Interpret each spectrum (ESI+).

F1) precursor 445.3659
MZ 137.0610 | relInt 52 | ion C8H9O2+
MZ 139.0780 | relInt 33
MZ 165.0911 | relInt 57 | ion C10H13O2+
MZ 179.0717 | relInt 98 | ion C10H11O3+
MZ 207.1372 | relInt 33 | ion C13H19O2+
MZ 263.1957 | relInt 31
MZ 385.3456 | relInt 155 | ion C27H45O+ (C2H4O2 lost)
MZ 399.3583 | relInt 76
MZ 403.3545 | relInt 80
MZ 403.3749 | relInt 42
MZ 417.3746 | relInt 210 | ion C28H49O2+ (CO lost)
MZ 427.3564 | relInt 137 | ion C29H47O2+ (H2O lost)
MZ 428.3716 | relInt 42
MZ 445.3673 | relInt 999 | ion precursor
Annotation: Composition C29H49O3+; not identified further. Retention time: 5.0 min.
Candidates for C29H48O3 [M+H]+, with the chance of each: CC(=O)Oc1cc(C)c2c(c1)CCC(C)(CCCC(C)CCCC(C)CCCC(C)C)O2: 0.10 | CC(=CCC1=C(C)C(=O)C2(C)OC2(C)C1=O)CCCC(C)CCCC(C)CCCC(C)C: 0.04 | not listed: 0.86

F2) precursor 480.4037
MZ 139.0744 | relInt 70
MZ 177.0902 | relInt 82 | ion C11H13O2+
MZ 193.0852 | relInt 25
MZ 289.2902 | relInt 50 | ion C21H37+
MZ 307.2997 | relInt 76 | ion C21H39O+
MZ 333.2479 | relInt 15
MZ 385.3518 | relInt 26
MZ 399.3624 | relInt 48 | ion C28H47O+ (CH7NO3 lost)
MZ 403.3582 | relInt 60 | ion C27H47O2+ (C2H7NO2 lost)
MZ 417.3687 | relInt 67
MZ 427.3576 | relInt 108 | ion C29H47O2+ (2 H2O + NH3 lost)
MZ 445.3674 | relInt 999 | ion C29H49O3+ (H2O + NH3 lost)
MZ 463.3771 | relInt 610 | ion C29H51O4+ (NH3 lost)
MZ 480.4011 | relInt 149 | ion precursor
Annotation: Composition C29H54NO4+; not identified further. Retention time: 5.1 min.

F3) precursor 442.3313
MZ 57.0726 | relInt 39
MZ 69.0722 | relInt 14
MZ 149.0962 | relInt 30
MZ 163.0790 | relInt 14
MZ 165.0921 | relInt 18
MZ 193.0859 | relInt 13
MZ 233.1512 | relInt 15
MZ 257.1166 | relInt 127 | ion C16H17O3+
MZ 313.1791 | relInt 361 | ion C20H25O3+
MZ 369.2438 | relInt 623 | ion C24H33O3+ (C4H11N lost)
MZ 425.3071 | relInt 999 | ion C28H41O3+ (NH3 lost)
MZ 425.3858 | relInt 12
MZ 426.0381 | relInt 12
MZ 442.3324 | relInt 193 | ion precursor
Annotation: Composition C28H44NO3+; not identified further. Retention time: 5.1 min.

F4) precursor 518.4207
MZ 145.1026 | relInt 21
MZ 147.1178 | relInt 20
MZ 159.1170 | relInt 39
MZ 161.1318 | relInt 24
MZ 173.1344 | relInt 31
MZ 241.1950 | relInt 19
MZ 255.2126 | relInt 38
MZ 367.3350 | relInt 999 | ion C27H43+
MZ 369.3519 | relInt 19
MZ 385.3470 | relInt 419 | ion C27H45O+
MZ 399.2744 | relInt 19
MZ 483.3865 | relInt 98 | ion C32H51O3+ (H2O + NH3 lost)
MZ 501.3918 | relInt 135 | ion C32H53O4+ (NH3 lost)
MZ 518.4243 | relInt 160 | ion precursor
Annotation: Ion C32H56NO4+, likely [M+NH4]+ of C32H52O4; structure open. Likely class: Steroids and steroid derivatives. Retention time: 5.3 min.

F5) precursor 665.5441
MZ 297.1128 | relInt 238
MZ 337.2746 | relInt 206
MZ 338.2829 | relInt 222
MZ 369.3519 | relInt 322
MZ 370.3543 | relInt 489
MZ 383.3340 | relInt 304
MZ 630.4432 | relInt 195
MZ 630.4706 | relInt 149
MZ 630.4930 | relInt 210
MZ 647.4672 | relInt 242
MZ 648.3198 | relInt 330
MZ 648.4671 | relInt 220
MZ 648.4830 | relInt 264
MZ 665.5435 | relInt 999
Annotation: Not annotated. Retention time: 5.4 min.

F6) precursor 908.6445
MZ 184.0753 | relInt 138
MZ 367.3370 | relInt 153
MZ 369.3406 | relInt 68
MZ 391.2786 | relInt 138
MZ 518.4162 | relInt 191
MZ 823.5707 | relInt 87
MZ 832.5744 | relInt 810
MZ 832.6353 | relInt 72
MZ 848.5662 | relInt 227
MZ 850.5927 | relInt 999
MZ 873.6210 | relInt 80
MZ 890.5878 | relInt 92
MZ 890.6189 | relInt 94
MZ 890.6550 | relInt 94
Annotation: No confident match or formula. Retention time: 5.4 min.

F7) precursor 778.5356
MZ 184.0737 | relInt 181 | ion C5H15NO4P+
MZ 281.0494 | relInt 29
MZ 355.0690 | relInt 52
MZ 356.0682 | relInt 41
MZ 357.0684 | relInt 56
MZ 371.0995 | relInt 42
MZ 372.1003 | relInt 26
MZ 373.0990 | relInt 47
MZ 429.0885 | relInt 28
MZ 431.0877 | relInt 30
MZ 447.1208 | relInt 32
MZ 505.1132 | relInt 19
MZ 743.1866 | relInt 41
MZ 778.5373 | relInt 999 | ion precursor
Annotation: Fragments are those of a phosphatidylcholine. Mass fits PC 36:6, C44H76NO8P, as [M+H]+. Retention time: 5.5 min.

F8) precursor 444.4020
MZ 107.0819 | relInt 24
MZ 121.1013 | relInt 64 | ion C9H13+
MZ 139.1122 | relInt 150 | ion C9H15O+
MZ 185.1170 | relInt 733 | ion C10H17O3+
MZ 203.1293 | relInt 112 | ion C10H19O4+
MZ 269.2227 | relInt 38
MZ 287.2235 | relInt 19
MZ 297.2438 | relInt 99
MZ 315.1848 | relInt 20
MZ 315.2555 | relInt 205 | ion C18H35O4+
MZ 365.1811 | relInt 29
MZ 427.3781 | relInt 999 | ion C26H51O4+ (NH3 lost)
MZ 428.7157 | relInt 32
MZ 444.4034 | relInt 277 | ion precursor
Annotation: Ion C26H54NO4+, likely [M+NH4]+ of C26H50O4; structure open. Likely class: Fatty Acyls. Retention time: 5.6 min.
Candidates for C26H50O4 [M+NH4]+, with the chance of each: Dioctyl sebacate, CCCCCCCCOC(=O)CCCCCCCCC(=O)OCCCCCCCC: 0.30 | bis (2ethylhexyl) sebacate, CCCCC(CC)COC(=O)CCCCCCCCC(=O)OCC(CC)CCCC: 0.09 | bis(6-methylheptyl) decanedioate, CC(C)CCCCCOC(=O)CCCCCCCCC(=O)OCCCCCC(C)C: 0.07 | not listed: 0.54

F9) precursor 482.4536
MZ 133.0853 | relInt 82
MZ 177.1146 | relInt 42
MZ 252.2693 | relInt 167 | ion C17H34N+
MZ 264.2682 | relInt 999 | ion C18H34N+
MZ 264.3145 | relInt 41
MZ 282.2807 | relInt 91 | ion C18H36NO+
MZ 282.3102 | relInt 43
MZ 283.1736 | relInt 356
MZ 446.4378 | relInt 202 | ion C30H56NO+ (2 H2O lost)
MZ 447.3678 | relInt 54
MZ 464.4465 | relInt 970 | ion C30H58NO2+ (H2O lost)
MZ 465.3870 | relInt 110
MZ 465.4631 | relInt 41
MZ 482.4539 | relInt 152 | ion precursor
Annotation: Head-group and chain ions give ceramide: Cer 18:1;O2/12:0, C30H59NO3, [M+H]+. Retention time: 5.6 min.

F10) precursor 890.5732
MZ 184.0788 | relInt 17
MZ 293.2102 | relInt 13
MZ 327.2867 | relInt 55
MZ 369.3560 | relInt 21
MZ 551.3067 | relInt 15
MZ 613.5166 | relInt 999 | ion C40H69O4+
MZ 803.5980 | relInt 18
MZ 846.4269 | relInt 18
MZ 855.6154 | relInt 17
MZ 872.6240 | relInt 43
MZ 872.6746 | relInt 16
MZ 873.5571 | relInt 188
MZ 873.6052 | relInt 42
MZ 890.5864 | relInt 345 | ion precursor
Annotation: Lipid: PI 37:4 (C46H81O13P, [M+NH4]+). Retention time: 5.6 min.

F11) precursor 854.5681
MZ 184.0732 | relInt 122 | ion C5H15NO4P+
MZ 391.2840 | relInt 6
MZ 447.3453 | relInt 5
MZ 577.5167 | relInt 37 | ion C37H69O4+
MZ 794.4936 | relInt 7
MZ 808.5829 | relInt 17
MZ 822.5554 | relInt 10
MZ 836.6078 | relInt 211
MZ 854.5686 | relInt 999 | ion precursor
Annotation: PC 42:10, C50H80NO8P, [M+H]+; phosphatidylcholine by its class-specific fragments. Retention time: 5.8 min.

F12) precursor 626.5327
MZ 135.1176 | relInt 22
MZ 147.1163 | relInt 30
MZ 149.1333 | relInt 17
MZ 243.2106 | relInt 65 | ion C18H27+
MZ 261.2215 | relInt 154 | ion C18H29O+
MZ 287.2726 | relInt 19
MZ 313.2733 | relInt 447 | ion C19H37O3+
MZ 317.2545 | relInt 30
MZ 335.2566 | relInt 259 | ion C21H35O3+
MZ 367.3355 | relInt 23
MZ 369.3501 | relInt 754
MZ 573.4859 | relInt 343 | ion C37H65O4+ (2 H2O + NH3 lost)
MZ 591.4968 | relInt 999 | ion C37H67O5+ (H2O + NH3 lost)
MZ 609.4487 | relInt 53
Annotation: Ion C37H72NO6+, likely [M+NH4]+ of C37H68O6; structure open. Retention time: 5.8 min.

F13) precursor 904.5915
MZ 341.3044 | relInt 51 | ion C21H41O3+
MZ 627.5327 | relInt 999 | ion C41H71O4+
MZ 887.5598 | relInt 186 | ion C47H84O13P+ (NH3 lost)
MZ 904.5851 | relInt 241 | ion precursor
Annotation: Ion C47H87NO13P+, likely [M+NH4]+ of C47H83O13P; structure open. Retention time: 5.9 min.

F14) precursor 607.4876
MZ 151.1128 | relInt 26
MZ 179.1429 | relInt 46 | ion C12H19O+
MZ 237.0749 | relInt 34
MZ 238.0786 | relInt 44
MZ 239.0877 | relInt 66
MZ 277.2173 | relInt 146 | ion C18H29O2+
MZ 313.2728 | relInt 89 | ion C19H37O3+
MZ 351.2531 | relInt 90 | ion C21H35O4+
MZ 369.3515 | relInt 123 | ion C27H45+
MZ 370.3537 | relInt 38
MZ 383.3407 | relInt 42
MZ 547.4068 | relInt 130
MZ 589.4825 | relInt 999 | ion C37H65O5+ (H2O lost)
MZ 605.5019 | relInt 26
Annotation: Ion C37H67O6+, likely [M+H]+ of C37H66O6; structure open. Likely class: Glycerolipids. Retention time: 6.0 min.

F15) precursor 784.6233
MZ 184.0729 | relInt 999 | ion C5H15NO4P+
MZ 185.0760 | relInt 253
MZ 186.0782 | relInt 97
MZ 367.3340 | relInt 290 | ion C27H43+
MZ 369.3504 | relInt 942 | ion C27H45+
MZ 370.3564 | relInt 44
MZ 381.1880 | relInt 49
MZ 383.3309 | relInt 229 | ion C27H43O+
MZ 731.5369 | relInt 60
MZ 749.5358 | relInt 140
MZ 766.5577 | relInt 107
MZ 767.5504 | relInt 157
MZ 782.0655 | relInt 66
Annotation: Formula only (level 4): ion C45H87NO7P+; adduct uncertain. Retention time: 6.1 min.

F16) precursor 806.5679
MZ 86.0982 | relInt 10
MZ 125.0002 | relInt 22 | ion C2H6O4P+
MZ 184.0734 | relInt 270 | ion C5H15NO4P+
MZ 184.8500 | relInt 6
MZ 184.9625 | relInt 17
MZ 185.1684 | relInt 6
MZ 478.3284 | relInt 6
MZ 496.3374 | relInt 17 | ion C24H51NO7P+
MZ 550.3266 | relInt 9
MZ 623.5004 | relInt 8
MZ 803.9791 | relInt 68
MZ 806.5638 | relInt 999 | ion precursor
Annotation: Level 3: PC 38:6 | C46H80NO8P | [M+H]+. Retention time: 6.1 min.

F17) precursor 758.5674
MZ 86.0980 | relInt 18
MZ 125.0003 | relInt 40 | ion C2H6O4P+
MZ 184.0731 | relInt 318 | ion C5H15NO4P+
MZ 184.8505 | relInt 21
MZ 184.8636 | relInt 19
MZ 184.9612 | relInt 33
MZ 185.0678 | relInt 35 | ion C8H11NO4+•
MZ 185.1681 | relInt 29
MZ 478.3279 | relInt 13 | ion C24H49NO6P+
MZ 496.3383 | relInt 42 | ion C24H51NO7P+
MZ 502.3278 | relInt 18 | ion C26H49NO6P+
MZ 575.5014 | relInt 17 | ion C37H67O4+
MZ 756.1337 | relInt 109
MZ 758.5624 | relInt 999 | ion precursor
Annotation: [M+H]+ of PC 34:2, C42H80NO8P (rule-based lipid annotation). Only the total of carbons and double bonds is known. Retention time: 6.2 min.

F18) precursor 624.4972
MZ 136.0746 | relInt 37
MZ 147.1165 | relInt 33
MZ 161.1321 | relInt 44 | ion C12H17+
MZ 196.0961 | relInt 44 | ion C10H14NO3+
MZ 196.1340 | relInt 32
MZ 221.1169 | relInt 28
MZ 243.2115 | relInt 32
MZ 256.1536 | relInt 236 | ion C13H22NO4+
MZ 259.2396 | relInt 24
MZ 287.2726 | relInt 36
MZ 369.3521 | relInt 999 | ion C27H45+
MZ 589.4678 | relInt 148
MZ 607.4028 | relInt 31
MZ 624.4957 | relInt 935 | ion precursor
Annotation: Composition C40H66NO4+; not identified further. Likely class: Steroids and steroid derivatives. Retention time: 6.4 min.

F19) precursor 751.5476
MZ 327.2899 | relInt 20
MZ 347.1852 | relInt 12
MZ 365.1929 | relInt 10
MZ 367.3297 | relInt 12
MZ 368.3382 | relInt 17
MZ 369.3524 | relInt 92 | ion C27H45+
MZ 370.3565 | relInt 51
MZ 383.2216 | relInt 12
MZ 383.3301 | relInt 54 | ion C27H43O+
MZ 384.3352 | relInt 70
MZ 579.5335 | relInt 999 | ion C37H71O4+
MZ 716.5281 | relInt 36
MZ 733.5538 | relInt 51
MZ 734.5522 | relInt 115
Annotation: Ion formula probably C40H80O10P+. Retention time: 6.4 min.

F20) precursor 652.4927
MZ 147.1168 | relInt 44 | ion C11H15+
MZ 161.1325 | relInt 36
MZ 175.1489 | relInt 23
MZ 203.1783 | relInt 24
MZ 233.2234 | relInt 24
MZ 243.2099 | relInt 23
MZ 249.1120 | relInt 26
MZ 273.2573 | relInt 19
MZ 287.2745 | relInt 18
MZ 369.3508 | relInt 999 | ion C27H45+
MZ 617.5114 | relInt 157
MZ 635.4620 | relInt 42
MZ 635.5198 | relInt 22
MZ 652.4904 | relInt 615 | ion precursor
Annotation: Ion C41H66NO5+, likely [M+NH4]+ of C41H62O5; structure open. Likely class: Steroids and steroid derivatives. Retention time: 6.4 min.

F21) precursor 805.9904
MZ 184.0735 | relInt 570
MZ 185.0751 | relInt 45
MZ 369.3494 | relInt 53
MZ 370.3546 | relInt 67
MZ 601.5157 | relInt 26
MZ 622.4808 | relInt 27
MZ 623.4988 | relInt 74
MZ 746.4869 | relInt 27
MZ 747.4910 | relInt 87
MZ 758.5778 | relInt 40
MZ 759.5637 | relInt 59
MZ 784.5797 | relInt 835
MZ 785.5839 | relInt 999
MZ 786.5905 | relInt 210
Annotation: Unknown. Retention time: 6.4 min.

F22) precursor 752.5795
MZ 313.1789 | relInt 37 | ion C20H25O3+
MZ 331.1915 | relInt 68 | ion C20H27O4+
MZ 349.2017 | relInt 86 | ion C20H29O5+
MZ 367.2104 | relInt 59 | ion C20H31O6+
MZ 367.3368 | relInt 241 | ion C27H43+
MZ 369.3509 | relInt 848 | ion C27H45+
MZ 370.3529 | relInt 35
MZ 383.3302 | relInt 92 | ion C27H43O+
MZ 579.5312 | relInt 136
MZ 699.5346 | relInt 81 | ion C47H71O4+ (2 H2O + NH3 lost)
MZ 717.5410 | relInt 185
MZ 734.5816 | relInt 29
MZ 735.5526 | relInt 143 | ion C47H75O6+ (NH3 lost)
MZ 752.5798 | relInt 999 | ion precursor
Annotation: Ion C47H78NO6+, likely [M+NH4]+ of C47H74O6; structure open. Likely class: Steroids and steroid derivatives. Retention time: 6.5 min.

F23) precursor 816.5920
MZ 184.0730 | relInt 130 | ion C5H15NO4P+
MZ 369.3520 | relInt 42 | ion C27H45+
MZ 383.3684 | relInt 10 | ion C28H47+
MZ 397.3827 | relInt 18 | ion C29H49+
MZ 631.5683 | relInt 6
MZ 697.4874 | relInt 9
MZ 756.5506 | relInt 91 | ion C46H77O6P+•
MZ 757.5383 | relInt 7
MZ 758.5682 | relInt 242
MZ 763.5838 | relInt 18
MZ 781.5908 | relInt 22
MZ 798.6016 | relInt 8
MZ 799.5979 | relInt 22
MZ 816.5864 | relInt 999 | ion precursor
Annotation: Level 3: PC O-40:8 | C48H82NO7P | [M+H]+. Retention time: 6.6 min.

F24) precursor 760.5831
MZ 86.0982 | relInt 13
MZ 125.0002 | relInt 28 | ion C2H6O4P+
MZ 184.0733 | relInt 302 | ion C5H15NO4P+
MZ 184.8504 | relInt 16
MZ 184.8649 | relInt 8
MZ 184.9621 | relInt 24
MZ 185.0694 | relInt 17
MZ 185.1683 | relInt 14
MZ 478.3285 | relInt 7
MZ 496.3394 | relInt 22 | ion C24H51NO7P+
MZ 504.3421 | relInt 10
MZ 577.5170 | relInt 11
MZ 758.1435 | relInt 75
MZ 760.5801 | relInt 999 | ion precursor
Annotation: Level 3: PC 34:1 | C42H82NO8P | [M+H]+. Retention time: 6.7 min.

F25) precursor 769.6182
MZ 124.9996 | relInt 15
MZ 184.0738 | relInt 685 | ion C5H15NO4P+
MZ 185.0765 | relInt 113
MZ 369.3517 | relInt 87 | ion C27H45+
MZ 370.3547 | relInt 96
MZ 734.5424 | relInt 19
MZ 752.5544 | relInt 16
MZ 760.5838 | relInt 999
MZ 761.5867 | relInt 884
MZ 762.5883 | relInt 40
MZ 767.1218 | relInt 31
Annotation: Level 4: C44H86N2O6P+. Retention time: 6.7 min.

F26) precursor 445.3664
MZ 95.0851 | relInt 26 | ion C7H11+
MZ 107.0871 | relInt 26
MZ 139.0762 | relInt 136 | ion C8H11O2+
MZ 149.1308 | relInt 26
MZ 163.1473 | relInt 45 | ion C12H19+
MZ 165.0547 | relInt 32 | ion C9H9O3+
MZ 165.0900 | relInt 45
MZ 193.0851 | relInt 60 | ion C11H13O3+
MZ 289.2908 | relInt 107 | ion C21H37+
MZ 307.3004 | relInt 138 | ion C21H39O+
MZ 399.3640 | relInt 27 | ion C28H47O+ (CH2O2 lost)
MZ 417.3780 | relInt 86
MZ 427.3560 | relInt 57 | ion C29H47O2+ (H2O lost)
MZ 445.3669 | relInt 999 | ion precursor
Annotation: Composition C29H49O3+; not identified further. Retention time: 6.8 min.

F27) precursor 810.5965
MZ 86.0982 | relInt 17
MZ 125.0005 | relInt 38 | ion C2H6O4P+
MZ 184.0733 | relInt 349 | ion C5H15NO4P+
MZ 184.8554 | relInt 36
MZ 184.9613 | relInt 31
MZ 185.0685 | relInt 34
MZ 185.1682 | relInt 28
MZ 506.3586 | relInt 13
MZ 524.3702 | relInt 45 | ion C26H55NO7P+
MZ 526.3304 | relInt 17 | ion C28H49NO6P+
MZ 627.5314 | relInt 12
MZ 807.9980 | relInt 137
MZ 808.6427 | relInt 16
MZ 810.5945 | relInt 999 | ion precursor
Annotation: Lipid: PC 38:4 (C46H84NO8P, [M+H]+). Only the total of carbons and double bonds is known. Retention time: 6.9 min.

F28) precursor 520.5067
MZ 184.0774 | relInt 37
MZ 184.2095 | relInt 12
MZ 252.2673 | relInt 116 | ion C17H34N+
MZ 256.2654 | relInt 15
MZ 264.2679 | relInt 755 | ion C18H34N+
MZ 282.2778 | relInt 112 | ion C18H36NO+
MZ 369.3469 | relInt 18
MZ 443.2723 | relInt 14
MZ 490.4996 | relInt 25
MZ 502.3164 | relInt 10
MZ 502.4988 | relInt 142 | ion C34H64NO+ (H2O lost)
MZ 518.8610 | relInt 10
MZ 520.5083 | relInt 999 | ion precursor
Annotation: Composition C34H66NO2+; not identified further. Likely class: Sphingolipids. Retention time: 6.9 min.

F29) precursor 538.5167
MZ 252.2692 | relInt 71 | ion C17H34N+
MZ 256.2613 | relInt 13
MZ 264.2695 | relInt 810 | ion C18H34N+
MZ 281.0527 | relInt 11
MZ 282.2796 | relInt 112 | ion C18H36NO+
MZ 283.0484 | relInt 16
MZ 490.4987 | relInt 37
MZ 502.4971 | relInt 101 | ion C34H64NO+ (2 H2O lost)
MZ 520.5090 | relInt 999 | ion C34H66NO2+ (H2O lost)
MZ 538.5185 | relInt 175 | ion precursor
Annotation: Lipid: Cer 18:1;O2/16:0 (C34H67NO3, [M+H]+). Retention time: 6.9 min.

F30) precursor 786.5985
MZ 86.0986 | relInt 15
MZ 125.0011 | relInt 34 | ion C2H6O4P+
MZ 184.0739 | relInt 294 | ion C5H15NO4P+
MZ 184.8517 | relInt 20
MZ 184.8650 | relInt 13
MZ 184.9627 | relInt 29
MZ 185.0690 | relInt 31 | ion C8H11NO4+•
MZ 185.1695 | relInt 24
MZ 502.3301 | relInt 15 | ion C26H49NO6P+
MZ 506.3585 | relInt 10
MZ 524.3712 | relInt 39 | ion C26H55NO7P+
MZ 603.5326 | relInt 13 | ion C39H71O4+
MZ 784.0765 | relInt 107
MZ 786.5958 | relInt 999 | ion precursor
Annotation: [M+H]+ of PC 36:2, C44H84NO8P (rule-based lipid annotation). Retention time: 6.9 min.

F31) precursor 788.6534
MZ 86.0981 | relInt 24
MZ 125.0004 | relInt 55 | ion C2H6O4P+
MZ 184.0735 | relInt 999 | ion C5H15NO4P+
MZ 185.0765 | relInt 588
MZ 186.0781 | relInt 309
MZ 369.3511 | relInt 32
MZ 525.3734 | relInt 26
MZ 526.3758 | relInt 23
MZ 786.0735 | relInt 167
Annotation: Lipid: PC O-37:1 (C45H90NO7P, [M+H]+). Retention time: 6.9 min.

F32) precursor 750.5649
MZ 147.1164 | relInt 17
MZ 161.1327 | relInt 19
MZ 184.0740 | relInt 19
MZ 243.2114 | relInt 16
MZ 329.1751 | relInt 21
MZ 347.1858 | relInt 44
MZ 365.1956 | relInt 84 | ion C20H29O6+
MZ 367.3360 | relInt 17
MZ 369.3511 | relInt 778 | ion C27H45+
MZ 382.2221 | relInt 20
MZ 715.5316 | relInt 40 | ion C40H76O8P+ (H2O + NH3 lost)
MZ 732.5547 | relInt 60 | ion C40H79NO8P+ (H2O lost)
MZ 733.5360 | relInt 102 | ion C40H78O9P+ (NH3 lost)
MZ 750.5662 | relInt 999 | ion precursor
Annotation: Formula C40H80NO9P ([M+H]+), rings plus double bonds: 2. No structure assigned. Retention time: 7.0 min.

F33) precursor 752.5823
MZ 147.1169 | relInt 26
MZ 161.1327 | relInt 30
MZ 243.2110 | relInt 22
MZ 331.1900 | relInt 48 | ion C20H27O4+
MZ 349.2010 | relInt 100 | ion C20H29O5+
MZ 367.2105 | relInt 65 | ion C20H31O6+
MZ 367.3347 | relInt 30
MZ 369.3517 | relInt 999 | ion C27H45+
MZ 370.3528 | relInt 26
MZ 535.4157 | relInt 27
MZ 699.5323 | relInt 75 | ion C47H71O4+ (2 H2O + NH3 lost)
MZ 717.5422 | relInt 92 | ion C47H73O5+ (H2O + NH3 lost)
MZ 735.5521 | relInt 98 | ion C47H75O6+ (NH3 lost)
MZ 752.5793 | relInt 633 | ion precursor
Annotation: Ion C47H78NO6+, likely [M+NH4]+ of C47H74O6; structure open. Retention time: 7.1 min.

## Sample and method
Source: Rattus norvegicus
Run details: genotype: low capacity runner; treatment: ad libitum feeding; time: 52 weeks of diet; feeding state: Fed; material: plasma; method: reversed phase LC-QTOF
Title: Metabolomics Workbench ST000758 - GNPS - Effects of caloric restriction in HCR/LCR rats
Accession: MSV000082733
